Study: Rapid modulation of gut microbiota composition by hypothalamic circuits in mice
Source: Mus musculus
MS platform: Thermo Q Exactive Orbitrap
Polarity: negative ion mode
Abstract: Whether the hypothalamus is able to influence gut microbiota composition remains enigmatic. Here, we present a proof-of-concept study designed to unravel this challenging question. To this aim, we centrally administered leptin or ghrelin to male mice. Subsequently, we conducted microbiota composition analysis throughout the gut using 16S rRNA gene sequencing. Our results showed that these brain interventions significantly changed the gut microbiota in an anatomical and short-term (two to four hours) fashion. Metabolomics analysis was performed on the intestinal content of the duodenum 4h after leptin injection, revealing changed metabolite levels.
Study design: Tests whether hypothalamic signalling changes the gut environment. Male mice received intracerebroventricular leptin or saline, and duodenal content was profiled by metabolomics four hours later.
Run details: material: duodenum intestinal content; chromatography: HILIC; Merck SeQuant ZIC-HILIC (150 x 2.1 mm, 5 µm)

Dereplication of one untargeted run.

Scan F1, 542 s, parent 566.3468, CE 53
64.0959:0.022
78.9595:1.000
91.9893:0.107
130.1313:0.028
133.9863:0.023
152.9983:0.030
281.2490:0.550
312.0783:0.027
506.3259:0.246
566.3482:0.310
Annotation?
lysophosphatidylcholine; LPC 18:1; C26H52NO7P; [M+HCOO]-.
Fragment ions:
  566.3482 = C27H53NO9P- (precursor)
  506.3259 = C25H49NO7P- (C2H4O2 lost)
  281.2490 = C18H33O2-
  78.9595 = O3P-

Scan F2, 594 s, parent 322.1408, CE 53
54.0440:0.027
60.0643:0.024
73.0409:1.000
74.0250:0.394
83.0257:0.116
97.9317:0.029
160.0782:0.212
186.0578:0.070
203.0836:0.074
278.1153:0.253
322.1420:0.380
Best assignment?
Ion C15H20N3O5-, likely [M-H]- of C15H21N3O5; structure open.
Chance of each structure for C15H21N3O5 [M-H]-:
  Thr-Phe-Gly, CC(O)C(N)C(=O)NC(Cc1ccccc1)C(=O)NCC(=O)O: 0.17
  Gly-Phe-Thr, CC(O)C(NC(=O)C(Cc1ccccc1)NC(=O)CN)C(=O)O: 0.14
  none of these: 0.69
Fragment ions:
  322.1420 = C15H20N3O5- (precursor)
  278.1153 = C13H16N3O4- (C2H4O lost)
  203.0836 = C11H11N2O2-
  83.0257 = C3H3N2O-
  74.0250 = C2H4NO2-
  73.0409 = C2H5N2O-

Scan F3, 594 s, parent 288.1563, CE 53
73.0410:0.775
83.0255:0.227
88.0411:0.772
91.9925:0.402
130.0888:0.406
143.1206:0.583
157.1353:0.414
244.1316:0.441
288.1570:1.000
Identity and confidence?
Ion C12H22N3O5-, likely [M-H]- of C12H23N3O5; structure open.
Fragment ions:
  288.1570 = C12H22N3O5- (precursor)
  157.1353 = C8H17N2O-
  88.0411 = C3H6NO2-
  83.0255 = C3H3N2O-
  73.0410 = C2H5N2O-

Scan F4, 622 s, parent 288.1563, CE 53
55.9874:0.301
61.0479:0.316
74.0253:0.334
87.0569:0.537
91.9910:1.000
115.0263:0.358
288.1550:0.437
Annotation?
Ion C12H22N3O5-, likely [M-H]- of C12H23N3O5; structure open.
Chance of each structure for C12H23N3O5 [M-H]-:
  Ile-Thr-Gly, CCC(C)C(N)C(=O)NC(C(=O)NCC(=O)O)C(C)O: 0.11
  none of these: 0.89
Fragment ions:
  288.1550 = C12H22N3O5- (precursor)
  87.0569 = C3H7N2O-
  74.0253 = C2H4NO2-

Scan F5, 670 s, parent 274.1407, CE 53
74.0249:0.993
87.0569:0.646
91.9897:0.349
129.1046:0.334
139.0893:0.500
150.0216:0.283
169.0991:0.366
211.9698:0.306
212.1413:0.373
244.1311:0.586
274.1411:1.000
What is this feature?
Ion C11H20N3O5-, likely [M-H]- of C11H21N3O5; structure open.
Chance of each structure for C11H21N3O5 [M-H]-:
  Ile-Gly-Ser, CCC(C)C(N)C(=O)NCC(=O)NC(CO)C(=O)O: 0.17
  Leu-Gly-Ser, CC(C)CC(N)C(=O)NCC(=O)NC(CO)C(=O)O: 0.10
  Ile-Ser-Gly, CCC(C)C(N)C(=O)NC(CO)C(=O)NCC(=O)O: 0.07
  none of these: 0.66
Fragment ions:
  274.1411 = C11H20N3O5- (precursor)
  244.1311 = C10H18N3O4- (CH2O lost)
  212.1413 = C10H18N3O2- (CH2O3 lost)
  169.0991 = C8H13N2O2-
  87.0569 = C3H7N2O-
  74.0249 = C2H4NO2-

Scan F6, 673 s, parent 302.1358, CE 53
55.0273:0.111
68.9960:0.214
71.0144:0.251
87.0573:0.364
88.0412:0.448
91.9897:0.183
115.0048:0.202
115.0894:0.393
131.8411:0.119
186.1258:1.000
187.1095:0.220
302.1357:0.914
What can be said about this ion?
Composition C12H20N3O6-; not identified further.
Fragment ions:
  302.1357 = C12H20N3O6- (precursor)
  187.1095 = C8H15N2O3-
  186.1258 = C8H16N3O2-
  115.0048 = C4H3O4-
  88.0412 = C3H6NO2-
  87.0573 = C3H7N2O-
  71.0144 = C3H3O2-

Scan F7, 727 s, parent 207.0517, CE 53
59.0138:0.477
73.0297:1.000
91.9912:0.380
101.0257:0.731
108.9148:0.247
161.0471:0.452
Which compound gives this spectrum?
Composition C7H11O7-; not identified further.
Fragment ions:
  73.0297 = C3H5O2-
  59.0138 = C2H3O2-

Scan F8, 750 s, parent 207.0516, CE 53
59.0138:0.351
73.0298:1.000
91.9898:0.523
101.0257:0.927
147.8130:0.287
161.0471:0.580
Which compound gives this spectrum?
Composition C7H11O7-; not identified further.
Fragment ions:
  73.0298 = C3H5O2-
  59.0138 = C2H3O2-

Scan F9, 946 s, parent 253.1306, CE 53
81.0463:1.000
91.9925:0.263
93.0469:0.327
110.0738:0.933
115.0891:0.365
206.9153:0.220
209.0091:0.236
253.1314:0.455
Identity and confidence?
Ion C11H17N4O3-, likely [M-H]- of C11H18N4O3; structure open.
Chance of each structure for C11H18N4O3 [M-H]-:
  valylhistidine, CC(C)C(N)C(=O)NC(Cc1cnc[nH]1)C(=O)O: 0.48
  none of these: 0.52
Fragment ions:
  253.1314 = C11H17N4O3- (precursor)
  93.0469 = C5H5N2-
  81.0463 = C4H5N2-

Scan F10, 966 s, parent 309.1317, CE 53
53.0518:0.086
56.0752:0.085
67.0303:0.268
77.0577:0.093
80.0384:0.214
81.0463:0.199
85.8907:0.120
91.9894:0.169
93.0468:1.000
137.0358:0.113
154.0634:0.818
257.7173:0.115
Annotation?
Composition C12H17N6O4-; not identified further. Class: Carboxylic acids and derivatives. Another ion of the same compound would help confirm this.
Fragment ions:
  137.0358 = C6H5N2O2-
  93.0468 = C5H5N2-
  81.0463 = C4H5N2-
  80.0384 = C4H4N2-•
  67.0303 = C3H3N2-
